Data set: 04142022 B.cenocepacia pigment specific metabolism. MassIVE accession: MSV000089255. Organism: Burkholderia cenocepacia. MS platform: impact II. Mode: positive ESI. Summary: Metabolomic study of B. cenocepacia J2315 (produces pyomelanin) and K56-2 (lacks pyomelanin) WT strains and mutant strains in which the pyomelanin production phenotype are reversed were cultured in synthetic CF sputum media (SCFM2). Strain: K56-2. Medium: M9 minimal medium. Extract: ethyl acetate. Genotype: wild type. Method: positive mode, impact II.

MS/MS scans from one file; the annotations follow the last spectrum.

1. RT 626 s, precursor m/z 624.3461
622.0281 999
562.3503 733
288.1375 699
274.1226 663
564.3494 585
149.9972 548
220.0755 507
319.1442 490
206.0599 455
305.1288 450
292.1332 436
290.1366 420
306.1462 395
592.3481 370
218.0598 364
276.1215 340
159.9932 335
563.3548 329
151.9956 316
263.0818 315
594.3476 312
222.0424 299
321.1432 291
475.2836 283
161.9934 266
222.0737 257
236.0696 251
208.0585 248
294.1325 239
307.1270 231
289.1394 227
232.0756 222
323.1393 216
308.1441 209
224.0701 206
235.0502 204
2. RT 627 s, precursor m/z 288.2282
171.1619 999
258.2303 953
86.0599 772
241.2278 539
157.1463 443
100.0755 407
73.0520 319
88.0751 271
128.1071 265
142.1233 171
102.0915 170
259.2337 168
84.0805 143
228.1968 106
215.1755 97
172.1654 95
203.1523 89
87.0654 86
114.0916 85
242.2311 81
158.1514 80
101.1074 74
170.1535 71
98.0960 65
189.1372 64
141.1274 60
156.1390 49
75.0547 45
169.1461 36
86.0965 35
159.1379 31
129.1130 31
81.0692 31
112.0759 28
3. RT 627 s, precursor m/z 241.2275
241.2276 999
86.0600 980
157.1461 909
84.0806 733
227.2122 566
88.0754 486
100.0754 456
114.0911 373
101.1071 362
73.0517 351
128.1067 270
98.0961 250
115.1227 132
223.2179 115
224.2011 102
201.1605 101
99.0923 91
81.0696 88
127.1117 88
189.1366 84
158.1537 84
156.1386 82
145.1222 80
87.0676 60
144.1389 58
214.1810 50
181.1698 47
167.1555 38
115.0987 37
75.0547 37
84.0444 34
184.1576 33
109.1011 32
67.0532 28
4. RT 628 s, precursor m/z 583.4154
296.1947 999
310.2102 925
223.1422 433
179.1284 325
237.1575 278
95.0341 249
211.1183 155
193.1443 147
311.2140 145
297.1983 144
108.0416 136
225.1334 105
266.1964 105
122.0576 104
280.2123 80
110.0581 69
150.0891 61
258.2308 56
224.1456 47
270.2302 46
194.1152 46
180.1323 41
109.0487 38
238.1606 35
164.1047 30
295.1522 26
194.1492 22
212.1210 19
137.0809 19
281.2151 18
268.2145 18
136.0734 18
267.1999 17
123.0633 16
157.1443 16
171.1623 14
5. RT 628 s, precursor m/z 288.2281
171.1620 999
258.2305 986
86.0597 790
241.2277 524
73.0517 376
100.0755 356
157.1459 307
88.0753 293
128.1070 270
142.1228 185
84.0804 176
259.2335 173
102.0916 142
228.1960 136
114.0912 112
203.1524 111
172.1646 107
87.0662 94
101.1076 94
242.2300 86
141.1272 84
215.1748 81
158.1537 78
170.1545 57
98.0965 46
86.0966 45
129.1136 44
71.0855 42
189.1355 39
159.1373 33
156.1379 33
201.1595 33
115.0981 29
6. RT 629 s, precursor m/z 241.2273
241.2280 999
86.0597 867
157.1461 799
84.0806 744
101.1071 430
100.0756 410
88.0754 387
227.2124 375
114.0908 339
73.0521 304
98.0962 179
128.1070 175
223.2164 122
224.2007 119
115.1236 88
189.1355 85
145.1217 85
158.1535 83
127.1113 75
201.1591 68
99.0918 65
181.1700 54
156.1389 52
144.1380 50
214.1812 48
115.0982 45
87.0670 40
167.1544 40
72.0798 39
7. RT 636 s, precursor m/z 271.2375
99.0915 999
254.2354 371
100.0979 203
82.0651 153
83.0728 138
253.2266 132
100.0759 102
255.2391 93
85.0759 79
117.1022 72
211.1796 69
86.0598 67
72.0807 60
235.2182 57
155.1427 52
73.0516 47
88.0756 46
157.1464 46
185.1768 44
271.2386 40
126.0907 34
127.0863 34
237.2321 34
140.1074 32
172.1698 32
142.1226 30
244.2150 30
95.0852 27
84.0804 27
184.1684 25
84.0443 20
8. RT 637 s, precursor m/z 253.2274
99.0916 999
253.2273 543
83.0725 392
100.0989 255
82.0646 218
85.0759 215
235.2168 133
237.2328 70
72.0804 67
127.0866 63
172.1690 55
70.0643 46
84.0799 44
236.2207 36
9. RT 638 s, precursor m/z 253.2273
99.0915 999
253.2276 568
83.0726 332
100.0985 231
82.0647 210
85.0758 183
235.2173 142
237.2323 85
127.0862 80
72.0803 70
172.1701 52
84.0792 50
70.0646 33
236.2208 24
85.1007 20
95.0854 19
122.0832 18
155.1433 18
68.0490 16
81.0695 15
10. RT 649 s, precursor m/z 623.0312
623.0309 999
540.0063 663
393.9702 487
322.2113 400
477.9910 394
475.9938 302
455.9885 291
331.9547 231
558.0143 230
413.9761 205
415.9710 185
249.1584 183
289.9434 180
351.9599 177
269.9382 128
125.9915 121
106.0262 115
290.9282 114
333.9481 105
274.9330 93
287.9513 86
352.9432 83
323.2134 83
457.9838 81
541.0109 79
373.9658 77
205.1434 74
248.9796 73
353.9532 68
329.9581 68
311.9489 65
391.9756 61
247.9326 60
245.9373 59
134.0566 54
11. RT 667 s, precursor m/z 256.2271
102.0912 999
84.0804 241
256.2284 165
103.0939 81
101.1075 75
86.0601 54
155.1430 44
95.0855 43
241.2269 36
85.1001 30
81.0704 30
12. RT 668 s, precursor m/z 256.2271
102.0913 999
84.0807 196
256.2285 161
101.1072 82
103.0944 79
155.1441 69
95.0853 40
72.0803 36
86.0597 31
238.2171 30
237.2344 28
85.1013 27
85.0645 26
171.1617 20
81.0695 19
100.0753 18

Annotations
1 (624.3461): No confident match or formula.
2 (288.2282): Level 3: related to the [M+H]+ ion of Fragin, CCCCCCCC(=O)NCC(C(C)C)[N+]([O-])=NO, with +CH2 (+14.0157 Da). So [M+H]+ of C14H29N3O3. Probably one more CH2 (methylated form or homolog); the site is not known.
Peak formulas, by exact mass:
m/z 84.0805 C5H10N+
m/z 86.0599 C4H8NO+
m/z 86.0965 C5H12N+
m/z 88.0751 C4H10NO+
m/z 98.0960 C6H12N+
m/z 100.0755 C5H10NO+
m/z 101.1074 C5H13N2+
m/z 102.0915 C5H12NO+
m/z 114.0916 C6H12NO+
m/z 128.1071 C7H14NO+
m/z 141.1274 C9H17O+
m/z 142.1233 C8H16NO+
m/z 156.1390 C9H18NO+
m/z 159.1379 C9H19O2+
m/z 170.1535 C10H20NO+
m/z 215.1755 C11H23N2O2+
3 (241.2275): Tentative composition C14H29N2O+.
Peak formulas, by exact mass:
m/z 81.0696 C6H9+
m/z 84.0806 C5H10N+
m/z 86.0600 C4H8NO+
m/z 88.0754 C4H10NO+
m/z 98.0961 C6H12N+
m/z 99.0923 C5H11N2+
m/z 100.0754 C5H10NO+
m/z 101.1071 C5H13N2+
m/z 114.0911 C6H12NO+
m/z 115.1227 C6H15N2+
m/z 127.1117 C8H15O+
m/z 128.1067 C7H14NO+
m/z 144.1389 C8H18NO+
m/z 156.1386 C9H18NO+
m/z 158.1537 C9H20NO+
m/z 181.1698 C11H21N2+
m/z 224.2011 C14H26NO+
m/z 227.2122 C13H27N2O+
m/z 241.2276 C14H29N2O+ precursor
4 (583.4154): Not annotated.
5 (288.2281): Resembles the [M+H]+ spectrum of Fragin (CCCCCCCC(=O)NCC(C(C)C)[N+]([O-])=NO, m/z 274.2125); the precursor differs by +CH2. Ion C14H30N3O3+, neutral C14H29N3O3. Reads as one more CH2 (methylated form or homolog).
Peak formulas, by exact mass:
m/z 84.0804 C5H10N+
m/z 86.0597 C4H8NO+
m/z 86.0966 C5H12N+
m/z 88.0753 C4H10NO+
m/z 98.0965 C6H12N+
m/z 100.0755 C5H10NO+
m/z 101.1076 C5H13N2+
m/z 102.0916 C5H12NO+
m/z 114.0912 C6H12NO+
m/z 128.1070 C7H14NO+
m/z 141.1272 C9H17O+
m/z 142.1228 C8H16NO+
m/z 156.1379 C9H18NO+
m/z 158.1537 C9H20NO+
m/z 159.1373 C9H19O2+
m/z 170.1545 C10H20NO+
m/z 201.1595 C10H21N2O2+
m/z 215.1748 C11H23N2O2+
m/z 228.1960 C13H26NO2+
6 (241.2273): Tentative composition C14H29N2O+.
Peak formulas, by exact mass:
m/z 72.0798 C4H10N+
m/z 84.0806 C5H10N+
m/z 86.0597 C4H8NO+
m/z 88.0754 C4H10NO+
m/z 98.0962 C6H12N+
m/z 99.0918 C5H11N2+
m/z 100.0756 C5H10NO+
m/z 101.1071 C5H13N2+
m/z 114.0908 C6H12NO+
m/z 115.1236 C6H15N2+
m/z 127.1113 C8H15O+
m/z 128.1070 C7H14NO+
m/z 144.1380 C8H18NO+
m/z 156.1389 C9H18NO+
m/z 158.1535 C9H20NO+
m/z 167.1544 C10H19N2+
m/z 181.1700 C11H21N2+
m/z 223.2164 C14H27N2+
m/z 224.2007 C14H26NO+
m/z 227.2124 C13H27N2O+
m/z 241.2280 C14H29N2O+ precursor
7 (271.2375): Ion C15H31N2O2+, likely [M+H]+ of C15H30N2O2; structure open. Confidence 0.76.
Peak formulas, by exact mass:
m/z 72.0807 C4H10N+
m/z 82.0651 C5H8N+
m/z 85.0759 C4H9N2+
m/z 86.0598 C4H8NO+
m/z 88.0756 C4H10NO+
m/z 99.0915 C5H11N2+
m/z 100.0759 C5H10NO+
m/z 117.1022 C5H13N2O+
m/z 155.1427 C10H19O+
m/z 211.1796 C12H23N2O+
m/z 253.2266 C15H29N2O+
m/z 271.2386 C15H31N2O2+ precursor
8 (253.2274): Tentative composition C15H29N2O+. Confidence 0.88.
Peak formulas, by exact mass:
m/z 70.0643 C4H8N+
m/z 72.0804 C4H10N+
m/z 82.0646 C5H8N+
m/z 84.0799 C5H10N+
m/z 85.0759 C4H9N2+
m/z 99.0916 C5H11N2+
m/z 127.0866 C6H11N2O+
m/z 172.1690 C10H22NO+
m/z 235.2168 C15H27N2+
m/z 253.2273 C15H29N2O+ precursor
9 (253.2273): Tentative composition C15H29N2O+.
Peak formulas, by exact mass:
m/z 72.0803 C4H10N+
m/z 82.0647 C5H8N+
m/z 85.0758 C4H9N2+
m/z 99.0915 C5H11N2+
m/z 127.0862 C6H11N2O+
m/z 172.1701 C10H22NO+
m/z 235.2173 C15H27N2+
m/z 253.2276 C15H29N2O+ precursor
10 (623.0312): Unassigned.
11 (256.2271): Level 3: related to the [M+H]+ ion of Val-C10:0, CCCCCCCCCC(=O)NC(C(=O)O)C(C)C, with -O (-15.9949 Da). Formula C15H29NO2, [M+H]+. Treat the relationship as a lead only.
Peak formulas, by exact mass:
m/z 81.0704 C6H9+
m/z 85.1001 C6H13+
m/z 86.0601 C4H8NO+
m/z 95.0855 C7H11+
m/z 102.0912 C5H12NO+
m/z 155.1430 C10H19O+
m/z 256.2284 C15H30NO2+ precursor
12 (256.2271): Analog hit: Val-C10:0 | CCCCCCCCCC(=O)NC(C(=O)O)C(C)C | [M+H]+ | delta -15.9949 | -O. Formula C15H29NO2, [M+H]+. The formula is firmer than the structure.
Peak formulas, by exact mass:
m/z 81.0695 C6H9+
m/z 85.0645 C5H9O+
m/z 85.1013 C6H13+
m/z 86.0597 C4H8NO+
m/z 95.0853 C7H11+
m/z 102.0913 C5H12NO+
m/z 256.2285 C15H30NO2+ precursor
